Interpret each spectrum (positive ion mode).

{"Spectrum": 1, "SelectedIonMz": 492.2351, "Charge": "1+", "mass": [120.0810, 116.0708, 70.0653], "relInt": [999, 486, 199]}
The ion is C24H34N3O8+. Class: Carboxylic acids and derivatives. Confidence 0.99. tR 5.0 min.
Fragment ions: 70.0653 C4H8N+ | 116.0708 C5H10NO2+ | 120.0810 C8H10N+

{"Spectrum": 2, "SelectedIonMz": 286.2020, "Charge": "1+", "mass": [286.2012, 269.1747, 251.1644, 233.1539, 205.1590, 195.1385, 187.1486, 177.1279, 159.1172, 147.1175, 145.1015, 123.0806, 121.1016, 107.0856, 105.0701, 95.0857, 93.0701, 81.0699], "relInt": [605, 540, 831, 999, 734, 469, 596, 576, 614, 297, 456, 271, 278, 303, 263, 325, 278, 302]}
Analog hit: Isolactarorufin | CC1(C)CC2C(C1)C(C)(O)C13CC1(COC3=O)C2O | [M+NH4]+ | delta +2.0157 | +H2. Ion C15H28NO4+, neutral C15H24O4. Probably two more hydrogens (a reduced form); the site is not known. The link is tentative. tR 5.0 min.
Fragment ions: 81.0699 C6H9+ | 93.0701 C7H9+ | 95.0857 C7H11+ | 105.0701 C8H9+ | 107.0856 C8H11+ | 121.1016 C9H13+ | 123.0806 C8H11O+ | 145.1015 C11H13+ | 147.1175 C11H15+ | 159.1172 C12H15+ | 177.1279 C12H17O+ | 187.1486 C14H19+ (CH9NO4 lost) | 205.1590 C14H21O+ (CH7NO3 lost) | 233.1539 C15H21O2+ (2 H2O + NH3 lost) | 251.1644 C15H23O3+ (H2O + NH3 lost) | 269.1747 C15H25O4+ (NH3 lost) | 286.2012 precursor

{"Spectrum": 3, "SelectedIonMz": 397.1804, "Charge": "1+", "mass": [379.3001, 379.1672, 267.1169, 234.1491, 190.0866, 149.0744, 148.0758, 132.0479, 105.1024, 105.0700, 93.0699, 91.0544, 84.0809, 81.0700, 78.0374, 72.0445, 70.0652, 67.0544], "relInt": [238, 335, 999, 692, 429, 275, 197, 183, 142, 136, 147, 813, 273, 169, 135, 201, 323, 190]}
Ion C19H29N2O5S+, likely [M+H]+ of C19H28N2O5S; structure open. Confidence 0.94. tR 5.1 min.
Structure candidates for C19H28N2O5S [M+H]+, most likely first: 0.15 CC(C)(CO)C(O)C(=O)NCCC(=O)NCCSC(=O)Cc1ccccc1 (in silico) | 0.85 none of these
Fragment ions: 67.0544 C5H7+ | 70.0652 C4H8N+ | 72.0445 C3H6NO+ | 78.0374 C2H8NS+ | 81.0700 C6H9+ | 84.0809 C5H10N+ | 91.0544 C7H7+ | 93.0699 C7H9+ | 105.0700 C8H9+ | 105.1024 C4H13N2O+ | 132.0479 C5H10NOS+ | 148.0758 C9H10NO+ | 149.0744 C5H13N2OS+ | 190.0866 C11H12NO2+ | 234.1491 C14H20NO2+ | 267.1169 C13H19N2O2S+

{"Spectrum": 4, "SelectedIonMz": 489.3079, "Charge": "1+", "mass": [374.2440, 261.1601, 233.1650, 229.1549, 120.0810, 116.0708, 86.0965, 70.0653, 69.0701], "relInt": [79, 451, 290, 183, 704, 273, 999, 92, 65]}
Ion C26H41N4O5+, likely [M+H]+ of C26H40N4O5; structure open. Class: Polypeptides. Confidence 1.00. tR 4.9 min.
Structure candidates for C26H40N4O5 [M+H]+, most likely first: 0.09 CCC(C)C(N)C(=O)NC(Cc1ccccc1)C(=O)NC(C(=O)N1CCCC1C(=O)O)C(C)CC (in silico) | 0.03 CCC(C)C(N)C(=O)NC(Cc1ccccc1)C(=O)NC(CC(C)C)C(=O)N1CCCC1C(=O)O (in silico) | 0.03 CCC(C)C(NC(=O)C(Cc1ccccc1)NC(=O)C(N)CC(C)C)C(=O)N1CCCC1C(=O)O (in silico) | 0.85 none of these
Fragment ions: 69.0701 C5H9+ | 70.0653 C4H8N+ | 86.0965 C5H12N+ | 116.0708 C5H10NO2+ | 120.0810 C8H10N+ | 229.1549 C11H21N2O3+ | 233.1650 C14H21N2O+ | 261.1601 C15H21N2O2+ | 374.2440 C21H32N3O3+

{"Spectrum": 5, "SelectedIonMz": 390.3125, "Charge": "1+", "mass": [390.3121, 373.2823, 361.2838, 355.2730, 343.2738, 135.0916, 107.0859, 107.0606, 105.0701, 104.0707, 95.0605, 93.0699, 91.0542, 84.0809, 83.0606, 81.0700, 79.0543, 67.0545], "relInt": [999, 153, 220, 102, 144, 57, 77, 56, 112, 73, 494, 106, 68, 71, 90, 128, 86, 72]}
The ion is C23H40N3O2+. Confidence 0.95. tR 5.1 min.
Fragment ions: 67.0545 C5H7+ | 79.0543 C6H7+ | 81.0700 C6H9+ | 83.0606 C4H7N2+ | 84.0809 C5H10N+ | 91.0542 C7H7+ | 93.0699 C7H9+ | 95.0605 C5H7N2+ | 104.0707 C4H10NO2+ | 105.0701 C8H9+ | 107.0606 C6H7N2+ | 107.0859 C8H11+ | 135.0916 C8H11N2+ | 343.2738 C22H35N2O+ (CH5NO lost) | 390.3121 precursor

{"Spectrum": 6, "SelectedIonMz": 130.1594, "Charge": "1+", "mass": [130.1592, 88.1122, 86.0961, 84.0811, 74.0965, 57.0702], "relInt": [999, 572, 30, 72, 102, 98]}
The ion is C8H20N+. Confidence 1.00. tR 4.9 min.
Fragment ions: 57.0702 C4H9+ (C4H11N lost) | 74.0965 C4H12N+ (C4H8 lost) | 86.0961 C5H12N+ (C3H8 lost) | 88.1122 C5H14N+ (C3H6 lost) | 130.1592 precursor

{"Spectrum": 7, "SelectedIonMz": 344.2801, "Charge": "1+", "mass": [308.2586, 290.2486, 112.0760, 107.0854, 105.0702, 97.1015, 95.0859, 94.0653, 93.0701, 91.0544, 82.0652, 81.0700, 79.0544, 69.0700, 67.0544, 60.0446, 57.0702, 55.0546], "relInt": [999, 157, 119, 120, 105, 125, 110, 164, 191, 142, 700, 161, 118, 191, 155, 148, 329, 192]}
The ion is C19H38NO4+. Confidence 0.99. tR 4.9 min.
Fragment ions: 55.0546 C4H7+ | 57.0702 C4H9+ | 60.0446 C2H6NO+ | 67.0544 C5H7+ | 69.0700 C5H9+ | 79.0544 C6H7+ | 81.0700 C6H9+ | 82.0652 C5H8N+ | 91.0544 C7H7+ | 93.0701 C7H9+ | 94.0653 C6H8N+ | 95.0859 C7H11+ | 97.1015 C7H13+ | 105.0702 C8H9+ | 107.0854 C8H11+ | 112.0760 C6H10NO+ | 290.2486 C19H32NO+ (3 H2O lost) | 308.2586 C19H34NO2+ (2 H2O lost)

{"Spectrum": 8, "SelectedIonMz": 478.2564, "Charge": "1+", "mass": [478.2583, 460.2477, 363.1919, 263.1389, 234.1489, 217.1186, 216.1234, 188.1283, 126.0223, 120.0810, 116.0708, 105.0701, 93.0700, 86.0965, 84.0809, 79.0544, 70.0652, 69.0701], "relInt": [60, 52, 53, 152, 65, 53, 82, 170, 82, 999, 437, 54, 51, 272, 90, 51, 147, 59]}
Ion C24H36N3O7+, likely [M+H]+ of C24H35N3O7; structure open. Confidence 0.96. tR 5.0 min.
Fragment ions: 69.0701 C5H9+ | 70.0652 C4H8N+ | 79.0544 C6H7+ | 84.0809 C5H10N+ | 86.0965 C5H12N+ | 93.0700 C7H9+ | 105.0701 C8H9+ | 116.0708 C5H10NO2+ | 120.0810 C8H10N+ | 188.1283 C9H18NO3+ | 216.1234 C10H18NO4+ | 217.1186 C9H17N2O4+ | 234.1489 C14H20NO2+ | 263.1389 C14H19N2O3+ | 363.1919 C19H27N2O5+ | 478.2583 precursor

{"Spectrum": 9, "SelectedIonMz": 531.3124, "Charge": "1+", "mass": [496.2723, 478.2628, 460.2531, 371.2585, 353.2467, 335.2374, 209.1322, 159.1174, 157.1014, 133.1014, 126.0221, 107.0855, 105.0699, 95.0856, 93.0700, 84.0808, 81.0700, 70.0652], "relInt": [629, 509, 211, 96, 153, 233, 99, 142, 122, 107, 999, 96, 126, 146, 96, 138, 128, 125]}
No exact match. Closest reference: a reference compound, CC(CCC(=O)O)C1CCC2C3C(O)CC4CC(NCCS(=O)(=O)O)CCC4(C)C3CC(O)C12C ([M+NH4]+ 533.3255), shifted by -2.0157 (-H2). Likely C26H43NO7S, observed as [M+NH4]+. The formula is firmer than the structure. tR 5.0 min.
Fragment ions: 81.0700 C6H9+ | 93.0700 C7H9+ | 95.0856 C7H11+ | 105.0699 C8H9+ | 107.0855 C8H11+ | 126.0221 C2H8NO3S+ | 133.1014 C10H13+ | 157.1014 C12H13+ | 159.1174 C12H15+ | 460.2531 C26H38NO4S+ (H9NO3 lost) | 478.2628 C26H40NO5S+ (2 H2O + NH3 lost) | 496.2723 C26H42NO6S+ (H2O + NH3 lost)

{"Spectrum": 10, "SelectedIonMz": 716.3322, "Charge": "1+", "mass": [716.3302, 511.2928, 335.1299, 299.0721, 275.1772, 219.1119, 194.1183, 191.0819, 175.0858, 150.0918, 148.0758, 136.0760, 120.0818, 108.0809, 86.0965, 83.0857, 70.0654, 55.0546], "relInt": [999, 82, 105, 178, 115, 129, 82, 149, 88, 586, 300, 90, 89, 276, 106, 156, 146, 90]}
Ion C36H43FN9O6+; neutral C36H42FN9O6, RDBE 20; structure open. tR 5.1 min.
Fragment ions: 55.0546 C4H7+ | 70.0654 C4H8N+ | 83.0857 C6H11+ | 86.0965 C5H12N+ | 108.0809 C7H10N+ | 148.0758 C9H10NO+ | 191.0819 C10H11N2O2+ | 275.1772 C13H24FN2O3+ | 716.3302 precursor

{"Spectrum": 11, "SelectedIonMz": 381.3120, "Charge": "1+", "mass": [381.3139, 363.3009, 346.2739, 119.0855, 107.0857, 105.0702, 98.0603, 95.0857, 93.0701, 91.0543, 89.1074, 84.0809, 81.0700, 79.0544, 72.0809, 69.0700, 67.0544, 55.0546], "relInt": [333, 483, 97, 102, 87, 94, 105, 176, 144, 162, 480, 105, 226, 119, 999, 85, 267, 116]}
Ion C22H41N2O3+, likely [M+H]+ of C22H40N2O3; structure open. Confidence 0.79. tR 5.2 min.
Structure candidates for C22H40N2O3 [M+H]+, most likely first: 0.11 CCCCCC(O)C=CC1CCC(=O)C1CCCCC(=O)NCCCCN (in silico) | 0.89 none of these
Fragment ions: 55.0546 C4H7+ | 67.0544 C5H7+ | 69.0700 C5H9+ | 72.0809 C4H10N+ | 79.0544 C6H7+ | 81.0700 C6H9+ | 84.0809 C5H10N+ | 89.1074 C4H13N2+ | 91.0543 C7H7+ | 93.0701 C7H9+ | 95.0857 C7H11+ | 98.0603 C5H8NO+ | 105.0702 C8H9+ | 107.0857 C8H11+ | 119.0855 C9H11+ | 346.2739 C22H36NO2+ (H2O + NH3 lost) | 363.3009 C22H39N2O2+ (H2O lost) | 381.3139 precursor

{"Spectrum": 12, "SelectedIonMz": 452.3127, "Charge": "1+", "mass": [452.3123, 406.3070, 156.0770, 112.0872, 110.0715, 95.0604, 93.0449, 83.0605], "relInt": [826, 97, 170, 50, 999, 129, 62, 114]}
Ion C24H42N3O5+, likely [M+H]+ of C24H41N3O5; structure open. Confidence 0.93. tR 5.0 min.
Structure candidates for C24H41N3O5 [M+H]+, most likely first: 0.09 O=C(O)CCCCCCCCCCCCCCCCC(=O)NC(Cc1cnc[nH]1)C(=O)O (in silico) | 0.05 O=C(CCCCCCCC1OC1CCCCCCCCO)NC(Cc1cnc[nH]1)C(=O)O (in silico) | 0.86 none of these
Fragment ions: 83.0605 C4H7N2+ | 93.0449 C5H5N2+ | 95.0604 C5H7N2+ | 110.0715 C5H8N3+ | 112.0872 C5H10N3+ | 156.0770 C6H10N3O2+ | 406.3070 C23H40N3O3+ (CH2O2 lost) | 452.3123 precursor

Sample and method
Source: Mus musculus
Mass spectrometer: Q Exactive
Study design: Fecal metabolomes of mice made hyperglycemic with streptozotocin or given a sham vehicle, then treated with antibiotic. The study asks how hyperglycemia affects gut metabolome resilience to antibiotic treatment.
Material: feces
Strain: C57BL/6J
Method: Q Exactive
Dataset: Hyperglycemic Gut Antibiotic Resilience
Tags: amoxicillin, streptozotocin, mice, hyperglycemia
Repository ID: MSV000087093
